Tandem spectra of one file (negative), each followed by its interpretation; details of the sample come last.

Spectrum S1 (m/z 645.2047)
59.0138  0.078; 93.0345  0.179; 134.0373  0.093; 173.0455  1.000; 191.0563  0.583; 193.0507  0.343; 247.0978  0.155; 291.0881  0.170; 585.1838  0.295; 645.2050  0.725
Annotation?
The ion is C28H37O17-. Energy setting: 27.5.
Fragment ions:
645.2050: C28H37O17- precursor
585.1838: C26H33O15- loss of C2H4O2
291.0881: C15H15O6-
247.0978: C14H15O4-
193.0507: C10H9O4-
191.0563: C7H11O6-
173.0455: C7H9O5-
93.0345: C6H5O-
59.0138: C2H3O2-

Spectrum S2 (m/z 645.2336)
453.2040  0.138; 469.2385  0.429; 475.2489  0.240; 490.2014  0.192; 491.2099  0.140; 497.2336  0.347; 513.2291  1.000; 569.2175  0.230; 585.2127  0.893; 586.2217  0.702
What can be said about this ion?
Unknown. Energy setting: 27.5.

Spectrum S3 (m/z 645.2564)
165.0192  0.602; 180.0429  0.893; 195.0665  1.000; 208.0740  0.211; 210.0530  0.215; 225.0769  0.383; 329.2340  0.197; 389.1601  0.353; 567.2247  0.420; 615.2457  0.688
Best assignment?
Likely formula C33H42O13 ([M-H]-, ion C33H41O13-). Energy setting: 27.5.
Fragment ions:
615.2457: C32H39O12- loss of CH2O
567.2247: C31H35O10- loss of C2H6O3
389.1601: C21H25O7-
329.2340: C18H33O5-
225.0769: C11H13O5-
210.0530: C10H10O5-•
208.0740: C11H12O4-•
195.0665: C10H11O4-
180.0429: C9H8O4-•
165.0192: C8H5O4-

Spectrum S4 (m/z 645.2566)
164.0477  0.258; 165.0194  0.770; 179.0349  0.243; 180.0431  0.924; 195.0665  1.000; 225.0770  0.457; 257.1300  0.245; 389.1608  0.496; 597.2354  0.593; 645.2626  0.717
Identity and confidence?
No confident match or formula. Energy setting: 27.5.

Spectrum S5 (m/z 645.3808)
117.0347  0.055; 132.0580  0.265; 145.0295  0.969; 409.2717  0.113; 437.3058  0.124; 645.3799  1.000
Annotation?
Unassigned. Energy setting: 27.5.

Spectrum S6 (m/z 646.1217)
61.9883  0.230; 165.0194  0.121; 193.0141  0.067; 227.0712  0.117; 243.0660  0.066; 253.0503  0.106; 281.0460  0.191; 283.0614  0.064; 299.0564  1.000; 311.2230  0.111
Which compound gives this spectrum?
No confident match or formula. Energy setting: 27.5.

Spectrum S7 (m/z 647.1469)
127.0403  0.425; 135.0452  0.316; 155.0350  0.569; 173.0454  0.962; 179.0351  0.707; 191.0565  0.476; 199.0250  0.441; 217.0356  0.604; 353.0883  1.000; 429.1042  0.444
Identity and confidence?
The ion is C26H31O19-. Energy setting: 27.5.
Fragment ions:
429.1042: C18H21O12-
353.0883: C16H17O9-
217.0356: C8H9O7-
199.0250: C8H7O6-
191.0565: C7H11O6-
179.0351: C9H7O4-
173.0454: C7H9O5-
155.0350: C7H7O4-
135.0452: C8H7O2-
127.0403: C6H7O3-

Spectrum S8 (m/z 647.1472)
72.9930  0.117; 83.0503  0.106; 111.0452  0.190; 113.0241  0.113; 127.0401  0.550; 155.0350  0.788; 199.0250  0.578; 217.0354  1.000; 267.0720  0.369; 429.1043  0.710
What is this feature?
The ion is C26H31O19-. Energy setting: 27.5.
Fragment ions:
429.1043: C18H21O12-
267.0720: C9H15O9-
217.0354: C8H9O7-
199.0250: C8H7O6-
155.0350: C7H7O4-
127.0401: C6H7O3-
113.0241: C5H5O3-
111.0452: C6H7O2-
83.0503: C5H7O-
72.9930: C2HO3-

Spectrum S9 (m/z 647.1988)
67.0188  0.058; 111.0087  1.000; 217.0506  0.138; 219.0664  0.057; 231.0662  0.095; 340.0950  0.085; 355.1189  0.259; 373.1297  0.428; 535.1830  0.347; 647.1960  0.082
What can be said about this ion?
Best ion formula, uncertain: C31H35O15-. Energy setting: 27.5.
Fragment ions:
647.1960: C31H35O15- precursor
535.1830: C26H31O12- loss of C5H4O3
373.1297: C20H21O7-
355.1189: C20H19O6-
231.0662: C13H11O4-
219.0664: C12H11O4-
217.0506: C12H9O4-
111.0087: C5H3O3-
67.0188: C4H3O-

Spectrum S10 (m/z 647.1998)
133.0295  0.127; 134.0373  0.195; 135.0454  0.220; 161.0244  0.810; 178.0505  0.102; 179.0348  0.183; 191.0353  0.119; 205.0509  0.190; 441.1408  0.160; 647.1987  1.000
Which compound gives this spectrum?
Likely formula C31H36O15 ([M-H]-, ion C31H35O15-). Energy setting: 27.5.
Fragment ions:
647.1987: C31H35O15- precursor
441.1408: C20H25O11-
205.0509: C11H9O4-
191.0353: C10H7O4-
179.0348: C9H7O4-
161.0244: C9H5O3-
135.0454: C8H7O2-
134.0373: C8H6O2-•
133.0295: C8H5O2-

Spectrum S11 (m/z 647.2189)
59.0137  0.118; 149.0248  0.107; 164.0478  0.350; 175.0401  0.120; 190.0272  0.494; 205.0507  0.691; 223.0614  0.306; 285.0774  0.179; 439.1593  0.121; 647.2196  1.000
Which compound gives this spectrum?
Best ion formula, uncertain: C28H39O17-. Energy setting: 27.5.
Fragment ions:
647.2196: C28H39O17- precursor
285.0774: C16H13O5-
223.0614: C11H11O5-
205.0507: C11H9O4-
190.0272: C10H6O4-•
175.0401: C10H7O3-
164.0478: C9H8O3-•
149.0248: C8H5O3-
59.0137: C2H3O2-

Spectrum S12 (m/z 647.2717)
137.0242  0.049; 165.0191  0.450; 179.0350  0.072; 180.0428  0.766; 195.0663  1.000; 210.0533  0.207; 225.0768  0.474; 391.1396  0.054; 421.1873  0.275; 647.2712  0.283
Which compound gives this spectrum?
The ion is C33H43O13-. Energy setting: 27.5.
Fragment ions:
647.2712: C33H43O13- precursor
421.1873: C22H29O8-
391.1396: C20H23O8-
225.0768: C11H13O5-
210.0533: C10H10O5-•
195.0663: C10H11O4-
180.0428: C9H8O4-•
179.0350: C9H7O4-
165.0191: C8H5O4-
137.0242: C7H5O3-

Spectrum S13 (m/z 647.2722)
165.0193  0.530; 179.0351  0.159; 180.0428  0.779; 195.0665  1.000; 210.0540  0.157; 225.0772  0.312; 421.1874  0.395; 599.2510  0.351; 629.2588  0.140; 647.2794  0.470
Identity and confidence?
The ion is C33H43O13-. Energy setting: 27.5.
Fragment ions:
629.2588: C33H41O12- loss of H2O
599.2510: C32H39O11- loss of CH4O2
421.1874: C22H29O8-
225.0772: C11H13O5-
210.0540: C10H10O5-•
195.0665: C10H11O4-
180.0428: C9H8O4-•
179.0351: C9H7O4-
165.0193: C8H5O4-

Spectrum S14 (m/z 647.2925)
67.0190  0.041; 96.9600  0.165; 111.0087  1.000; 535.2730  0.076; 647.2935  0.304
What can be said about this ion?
Unassigned. Energy setting: 27.5.

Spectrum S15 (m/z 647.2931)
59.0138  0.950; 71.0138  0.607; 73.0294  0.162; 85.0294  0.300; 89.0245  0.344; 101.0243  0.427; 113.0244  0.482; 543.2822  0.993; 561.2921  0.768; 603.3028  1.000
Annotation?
Likely formula C30H48O15 ([M-H]-, ion C30H47O15-). Energy setting: 27.5.
Fragment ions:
603.3028: C29H47O13- loss of CO2
561.2921: C27H45O12- loss of C3H2O3
543.2822: C27H43O11- loss of C3H4O4
113.0244: C5H5O3-
101.0243: C4H5O3-
89.0245: C3H5O3-
85.0294: C4H5O2-
73.0294: C3H5O2-
71.0138: C3H3O2-
59.0138: C2H3O2-

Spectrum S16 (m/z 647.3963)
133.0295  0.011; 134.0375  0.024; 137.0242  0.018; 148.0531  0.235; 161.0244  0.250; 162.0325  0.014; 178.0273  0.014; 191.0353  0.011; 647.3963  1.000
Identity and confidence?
Likely formula C40H56O7 ([M-H]-, ion C40H55O7-). Energy setting: 27.5.
Fragment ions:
647.3963: C40H55O7- precursor
191.0353: C10H7O4-
161.0244: C9H5O3-
148.0531: C9H8O2-•
137.0242: C7H5O3-
133.0295: C8H5O2-
Ranked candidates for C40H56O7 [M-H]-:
COc1ccc(C=CC(=O)OC2C(O)CC3(C)C(CCC4(C)C3CC=C3C5C(C)C(C)CCC5(C(=O)O)CCC34C)C2(C)C)cc1O: 0.30
COC(=O)C12CCC(C)(C)CC1C1=CCC3C4(C)CCC(O)C(C)(C)C4CCC3(C)C1(COC(=O)C=Cc1ccc(O)c(O)c1)CC2: 0.08
COc1cc(C=CC(=O)OCC23CCC4(C(=O)O)CCC(C)C(C)C4C2=CCC2C4(C)CCC(O)C(C)(C)C4CCC23C)ccc1O: 0.08
COC(=O)C12CCC(C)C(C)C1C1=CCC3C4(C)CCC(O)C(C)(C)C4CCC3(C)C1(COC(=O)C=Cc1ccc(O)c(O)c1)CC2: 0.06
C=C(C)C1CCC2(C(=O)OC)CCC3(COC(=O)C=Cc4ccc(O)c(O)c4)C(CCC4C5(C)CCC(O)C(C)(C)C5CCC43C)C12: 0.06
not listed: 0.42

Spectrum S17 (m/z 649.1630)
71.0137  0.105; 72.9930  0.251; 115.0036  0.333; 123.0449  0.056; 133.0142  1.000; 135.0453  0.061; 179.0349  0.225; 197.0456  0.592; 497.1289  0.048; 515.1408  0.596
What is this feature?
Best ion formula, uncertain: C26H33O19-. Energy setting: 27.5.
Fragment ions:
515.1408: C22H27O14- loss of C4H6O5
497.1289: C22H25O13- loss of C4H8O6
197.0456: C9H9O5-
179.0349: C9H7O4-
135.0453: C8H7O2-
133.0142: C4H5O5-
123.0449: C7H7O2-
115.0036: C4H3O4-
72.9930: C2HO3-
71.0137: C3H3O2-

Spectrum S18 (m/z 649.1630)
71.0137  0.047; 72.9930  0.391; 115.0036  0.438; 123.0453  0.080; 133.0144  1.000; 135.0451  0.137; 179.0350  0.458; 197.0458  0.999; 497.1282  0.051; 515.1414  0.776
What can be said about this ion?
Best ion formula, uncertain: C26H33O19-. Energy setting: 27.5.
Fragment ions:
515.1414: C22H27O14- loss of C4H6O5
197.0458: C9H9O5-
179.0350: C9H7O4-
135.0451: C8H7O2-
133.0144: C4H5O5-
123.0453: C7H7O2-
115.0036: C4H3O4-
72.9930: C2HO3-
71.0137: C3H3O2-

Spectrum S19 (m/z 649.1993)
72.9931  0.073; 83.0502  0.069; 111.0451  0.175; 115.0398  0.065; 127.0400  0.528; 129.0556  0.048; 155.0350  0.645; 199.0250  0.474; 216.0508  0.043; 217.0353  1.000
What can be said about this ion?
C27H37O18- fits the precursor and fragments; [M-H]- of C27H38O18. Structure not assigned. Energy setting: 27.5.
Fragment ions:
217.0353: C8H9O7-
199.0250: C8H7O6-
155.0350: C7H7O4-
129.0556: C6H9O3-
127.0400: C6H7O3-
115.0398: C5H7O3-
111.0451: C6H7O2-
83.0502: C5H7O-
72.9931: C2HO3-

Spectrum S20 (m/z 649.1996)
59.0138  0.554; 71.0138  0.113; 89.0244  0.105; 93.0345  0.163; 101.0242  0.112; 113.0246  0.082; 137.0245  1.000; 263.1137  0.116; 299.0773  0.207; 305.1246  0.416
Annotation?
The ion is C27H37O18-. Energy setting: 27.5.
Fragment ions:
305.1246: C13H21O8-
299.0773: C13H15O8-
263.1137: C11H19O7-
137.0245: C7H5O3-
113.0246: C5H5O3-
101.0242: C4H5O3-
93.0345: C6H5O-
89.0244: C3H5O3-
71.0138: C3H3O2-
59.0138: C2H3O2-

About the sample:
Study organism: Coptis chinensis
Instrument: Q Exactive
Data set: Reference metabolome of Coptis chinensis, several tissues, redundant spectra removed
